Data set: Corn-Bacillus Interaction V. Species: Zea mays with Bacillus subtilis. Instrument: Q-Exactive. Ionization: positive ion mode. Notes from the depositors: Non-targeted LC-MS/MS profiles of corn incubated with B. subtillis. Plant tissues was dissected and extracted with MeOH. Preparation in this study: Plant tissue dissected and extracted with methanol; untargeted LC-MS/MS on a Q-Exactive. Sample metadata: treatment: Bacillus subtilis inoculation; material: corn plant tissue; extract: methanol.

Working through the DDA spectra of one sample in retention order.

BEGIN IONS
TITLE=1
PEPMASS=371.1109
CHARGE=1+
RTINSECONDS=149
89.060 2 C4H9O2+
124.088 2
133.087 1
137.061 1
144.046 2
176.044 34 C8H9NaO3+•
177.051 3
187.037 3 C9H8NaO3+
201.053 6 C10H10NaO3+
218.055 5 C10H11NaO4+•
295.108 1
326.972 1
337.133 1
341.099 11 C17H18NaO6+ (CH2O lost)
342.109 3
353.106 2
371.110 100 C18H20NaO7+ (precursor)
END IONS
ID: C18H20NaO7+; most likely C18H20O7 as [M+Na]+. No structure assigned.

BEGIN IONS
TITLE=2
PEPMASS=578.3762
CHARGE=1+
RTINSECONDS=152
87.044 23 C4H7O2+
89.060 100 C4H9O2+
131.072 5
133.086 64 C6H13O3+
140.069 5
177.115 18 C11H15NO+•
257.158 3
527.011 3
END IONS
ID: C25H56NO13+; most likely C25H52O13 as [M+NH4]+. No structure assigned.
Structure candidates for C25H52O13 [M+NH4]+, most likely first: COCCOCCOCCOCCOCCOCCOCCOCCOCCOCCOCCOCCO, p=0.19; CC(O)COCCOCCOCCOCCOCCOCCOCCOCCOCCOCCOCCO, p=0.11; other, p=0.70

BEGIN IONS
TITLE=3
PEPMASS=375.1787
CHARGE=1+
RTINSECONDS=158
86.071 3
87.079 6
98.060 3
100.087 3
125.071 3
131.129 3
157.109 17 C6H13N4O+
159.032 7
174.055 100 C10H8NO2+
175.059 12
177.042 36 C9H7NO3+•
178.045 4
184.119 40 C7H14N5O+
200.114 57 C7H14N5O2+
201.117 5
344.159 15 C16H20N6O3+•
345.163 4
375.178 43 C17H23N6O4+ (precursor)
END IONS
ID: Ion formula probably C17H23N6O4+.

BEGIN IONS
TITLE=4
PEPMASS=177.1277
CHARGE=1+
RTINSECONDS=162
91.054 9 C7H7+ (C5H10O lost)
107.085 1 C8H11+ (C4H6O lost)
117.070 5 C9H9+ (C3H8O lost)
119.049 17 C8H7O+ (C4H10 lost)
119.086 5 C9H11+ (C3H6O lost)
121.101 1 C9H13+ (C3H4O lost)
122.060 1
131.086 14 C10H11+ (C2H6O lost)
132.089 2
133.065 1 C9H9O+ (C3H8 lost)
147.044 4
149.096 7 C10H13O+ (C2H4 lost)
150.055 11
150.099 1
159.117 23 C12H15+ (H2O lost)
160.120 4
161.060 3
177.127 100 C12H17O+ (precursor)
END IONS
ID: The ion is C12H17O+.

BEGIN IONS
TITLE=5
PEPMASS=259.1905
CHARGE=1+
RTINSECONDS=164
79.054 19 C6H7+
81.070 65 C6H9+
93.070 35 C7H9+
95.086 100 C7H11+
107.086 40 C8H11+
109.101 48 C8H13+
119.087 16
121.101 94 C9H13+
131.086 23 C10H11+
133.101 16
135.117 34 C10H15+
145.101 25
149.097 16
163.148 15
177.164 69 C13H21+ (CH6O4 lost)
187.148 70 C14H19+ (H8O4 lost)
205.159 44 C14H21O+ (3 H2O lost)
223.169 46 C14H23O2+ (2 H2O lost)
END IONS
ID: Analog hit: 8-hydroxy-8-(3-octyloxiran-2-yl)octanoic acid | CCCCCCCCC1OC1C(O)CCCCCCC(=O)O | [M+H]+ | delta -56.0626 | -C4H8. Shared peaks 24, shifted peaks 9. Formula C14H26O4, [M+H]+. Probably C4H8 fewer (shorter chain); the site is not known. The formula is firmer than the structure.

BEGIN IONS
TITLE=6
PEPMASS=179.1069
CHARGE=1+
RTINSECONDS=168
91.054 24 C7H7+ (C4H8O2 lost)
97.991 12
111.968 3
116.002 8
119.049 27 C8H7O+ (C3H8O lost)
119.086 47 C9H11+ (C2H4O2 lost)
120.052 5
120.089 7
121.065 28 C8H9O+ (C3H6O lost)
121.101 4
122.068 3
133.065 15 C9H9O+ (C2H6O lost)
150.055 8
151.059 4
161.060 4
161.096 100 C11H13O+ (H2O lost)
162.100 16
179.107 25 C11H15O2+ (precursor)
END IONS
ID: C11H15O2+; most likely C11H14O2 as [M+H]+. No structure assigned.

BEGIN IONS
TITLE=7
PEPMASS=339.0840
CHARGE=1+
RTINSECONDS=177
80.949 8
89.060 7 C4H9O2+
97.066 6
103.077 15
105.034 13 C7H5O+
117.092 8
131.070 100 C6H11O3+
132.075 9
133.102 6 C10H13+
135.118 6
165.093 6
167.072 6
179.109 7
263.109 7
287.130 7
299.121 7
303.163 9
321.171 9
END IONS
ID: C17H16NaO6+; most likely C17H16O6 as [M+Na]+. No structure assigned. Another ion of the same compound would help confirm this.

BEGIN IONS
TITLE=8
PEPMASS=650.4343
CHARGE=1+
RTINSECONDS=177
87.044 29 C4H7O2+
89.060 100 C4H9O2+
90.064 4
117.091 3
129.092 3
131.071 8
133.086 66 C6H13O3+
140.069 3
175.099 8
177.115 13 C11H15NO+•
221.014 2
231.939 2
295.932 2
446.994 2
447.357 3
469.570 2
532.789 3
END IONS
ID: C29H64NO14+; most likely C29H60O14 as [M+NH4]+. No structure assigned.

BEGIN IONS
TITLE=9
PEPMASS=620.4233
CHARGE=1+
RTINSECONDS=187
87.044 24 C4H7O2+
89.060 100 C4H9O2+
90.064 3
117.092 2
129.092 3
131.072 8
133.086 66 C6H13O3+
134.091 3
140.069 3
175.099 7
177.112 22 C8H17O4+
219.126 3
353.223 2
371.233 2
447.355 2
END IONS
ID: C28H62NO13+; most likely C28H58O13 as [M+NH4]+. No structure assigned.

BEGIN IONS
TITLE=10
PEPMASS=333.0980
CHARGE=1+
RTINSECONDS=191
95.050 8 C6H7O+
95.086 7 C7H11+
123.117 8
133.029 33 C8H5O2+
137.060 100 C8H9O2+
151.039 23 C8H7O3+
153.056 7
165.055 30 C9H9O3+
166.063 79 C9H10O3+•
169.050 28 C8H9O4+
181.051 13
273.075 47 C15H13O5+ (C2H4O2 lost)
274.081 11
315.090 16
315.127 8
315.163 7
317.142 12
333.101 17
END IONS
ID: The ion is C17H17O7+.
Structure candidates for C17H16O7 [M+H]+, most likely first: Evernic acid, COc1cc(C)c(C(=O)Oc2cc(C)c(C(=O)O)c(O)c2)c(O)c1, p=0.25; other, p=0.75

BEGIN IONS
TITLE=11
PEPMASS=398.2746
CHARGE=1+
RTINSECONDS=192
81.071 3
85.102 4 C6H13+
89.060 3
95.086 3
101.061 6 C5H9O2+
103.075 12 C5H11O2+
111.045 5
115.077 7
117.091 26 C6H13O2+
129.056 7
131.070 100 C6H11O3+
132.075 9
147.067 5
175.135 8
189.114 3
319.195 4
337.209 5
381.249 10 C18H37O8+ (NH3 lost)
END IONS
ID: C18H40NO8+; most likely C18H36O8 as [M+NH4]+. No structure assigned. Likely class: Organooxygen compounds.
Structure candidates for C18H36O8 [M+NH4]+, most likely first: CC(O)COC(C)COC(C)COC(C)COC(C)COC(C)C(=O)O (in silico), p=0.14; CC(O)COC(C)COC(C)COC(C)C(=O)OC(C)COC(C)CO, p=0.05; other, p=0.81

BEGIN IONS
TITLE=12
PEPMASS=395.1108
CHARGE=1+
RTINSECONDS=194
95.086 2 C7H11+
107.087 2
131.071 3 C6H11O3+
137.097 2
163.077 2
187.040 7 C11H7O3+
200.044 20 C10H9NaO3+•
201.052 14 C10H10NaO3+
215.146 2
218.055 11 C10H11NaO4+•
271.174 2
331.191 2
333.174 3
355.155 2
377.238 6
379.178 2
380.178 2
395.110 100 C20H20NaO7+ (precursor)
END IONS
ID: The ion is C20H20NaO7+.

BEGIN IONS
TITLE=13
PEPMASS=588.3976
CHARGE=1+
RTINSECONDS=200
76.915 4
87.045 19 C4H7O2+
89.060 100 C4H9O2+
103.040 4
115.076 8 C6H11O2+
133.086 57 C6H13O3+
140.069 7
151.040 4
177.115 23 C11H15NO+•
283.177 5
324.117 5
343.724 4
END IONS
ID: The ion is C27H58NO12+.

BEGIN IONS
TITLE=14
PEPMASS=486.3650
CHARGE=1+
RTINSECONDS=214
89.061 3
101.060 10 C5H9O2+
103.075 100 C5H11O2+
104.079 7
115.076 2
117.091 14 C6H13O2+
161.117 42 C8H17O3+
162.123 3
175.135 5
219.163 7
277.205 2
447.348 7
469.345 3
END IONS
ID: C23H52NO9+; most likely C23H48O9 as [M+NH4]+. No structure assigned.

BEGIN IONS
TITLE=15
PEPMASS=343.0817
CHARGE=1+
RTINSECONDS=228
121.065 9 C8H9O+
175.039 10 C10H7O3+
183.081 14 C13H11O+
211.076 26 C14H11O2+
239.070 39 C15H11O3+
240.078 6
243.102 56 C15H15O3+ (C3O4 lost)
244.105 12
253.087 6 C16H13O3+ (C2H2O4 lost)
256.073 10
267.065 16 C16H11O4+ (C2H4O3 lost)
271.097 6 C16H15O4+ (C2O3 lost)
283.065 9
299.059 5
299.091 100 C17H15O5+ (CO2 lost)
300.094 23
325.070 15 C18H13O6+ (H2O lost)
343.082 96 C18H15O7+ (precursor)
END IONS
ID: Ion formula probably C18H15O7+.

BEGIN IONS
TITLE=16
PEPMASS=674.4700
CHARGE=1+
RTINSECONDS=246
87.045 5 C4H7O2+
89.060 100 C4H9O2+
90.064 3
103.040 6 C4H7O3+
115.076 6 C6H11O2+
133.088 23
140.069 4
172.045 3
177.112 29 C8H17O4+
235.157 3
447.354 3
656.402 3
END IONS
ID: C32H68NO13+; most likely C32H64O13 as [M+NH4]+. No structure assigned.
Structure candidates for C32H64O13 [M+NH4]+, most likely first: CCCCCCCCOCCOCCOCCOCCOCCOCCOCCOCCOCCOCCOCCOC(C)=O, p=0.07; CCCCCCOCCOCCOCCOCCOCCOCCOCCOCCOCCOCCOCC(=O)OC(C)(C)C, p=0.04; CCCCCCCCOCCOCCOCCOCCOCCOCCOCCOCCOCCOCCOCCC(=O)OC, p=0.04; CCCCCCCCCC(=O)OCCOCCOCCOCCOCCOCCOCCOCCOCCOCCOCCO, p=0.03; CCCCCCCCCCOCCOCCOCCOCCOCCOCCOCCOCCOCCOCCOCC(=O)O, p=0.03; other, p=0.79

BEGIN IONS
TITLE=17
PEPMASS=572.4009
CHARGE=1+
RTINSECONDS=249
103.075 11 C5H11O2+
115.076 3
117.091 16 C6H13O2+
131.070 100 C6H11O3+
132.075 7
175.133 7 C9H19O3+
189.112 5 C9H17O4+
447.348 5
END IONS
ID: C27H58NO11+; most likely C27H54O11 as [M+NH4]+. No structure assigned.
Structure candidates for C27H54O11 [M+NH4]+, most likely first: CC(O)COC(C)COC(C)COC(C)COC(C)COC(C)COC(C)COC(C)COC(C)C(=O)O (in silico), p=0.21; CC(O)COC(C)COC(C)COC(C)C(=O)OC(C)COC(C)COC(C)COC(C)COC(C)CO, p=0.06; CC(O)COC(C)COC(C)COC(C)COC(C)COC(C)COC(C)COC(C)COCCC(=O)O, p=0.04; other, p=0.69

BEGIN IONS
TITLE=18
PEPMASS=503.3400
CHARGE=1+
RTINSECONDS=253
95.086 17 C7H11+
107.086 16 C8H11+
109.101 16 C8H13+
119.085 15 C9H11+
121.101 18 C9H13+
133.101 20 C10H13+
145.102 14 C11H13+
161.098 16
173.132 20 C13H17+
187.148 60 C14H19+
189.164 15 C14H21+
205.159 20 C14H21O+
215.143 16 C15H19O+
233.154 32 C15H21O2+
439.321 19 C29H43O3+ (CH2O2 + H2O lost)
457.332 62 C29H45O4+ (CH2O2 lost)
458.335 28
503.337 100 C30H47O6+ (precursor)
END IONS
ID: C30H47O6+; most likely C30H46O6 as [M+H]+. No structure assigned.

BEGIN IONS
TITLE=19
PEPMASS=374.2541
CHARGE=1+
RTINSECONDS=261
81.071 24 C6H9+
88.040 10 C3H6NO2+
93.070 8 C7H9+
95.087 19
106.050 100 C3H8NO3+
107.086 8 C8H11+
109.102 18 C8H13+
121.102 15 C9H13+
123.118 7
133.102 9
264.236 10
292.226 75 C18H30NO2+ (CH6O4 lost)
293.235 20 C18H31NO2+•
310.236 47
311.245 8
338.235 16
356.243 74 C19H34NO5+ (H2O lost)
357.250 17
END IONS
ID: C19H36NO6+; most likely C19H35NO6 as [M+H]+. No structure assigned.
Structure candidates for C19H35NO6 [M+H]+, most likely first: O=C(O)CCCCCCCCCCCCCCC(=O)NC(CO)C(=O)O (in silico), p=0.20; other, p=0.80

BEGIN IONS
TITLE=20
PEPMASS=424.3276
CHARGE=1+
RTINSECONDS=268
81.070 19 C6H9+
90.977 15
95.086 7 C7H11+
97.066 5 C6H9O+
99.081 45 C6H11O+
101.097 10
107.087 12
115.075 43 C6H11O2+
117.091 21 C6H13O2+
147.118 9
157.123 100 C9H17O2+
158.128 8
159.118 5
173.134 5
175.135 8
215.167 8
220.938 13
407.304 7
END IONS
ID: C21H46NO7+; most likely C21H42O7 as [M+NH4]+. No structure assigned. Likely class: Organooxygen compounds.
Structure candidates for C21H42O7 [M+NH4]+, most likely first: C=CCOCC(C)OCC(C)OCC(C)OCC(C)OCC(C)OCC(C)O, p=0.41; other, p=0.59
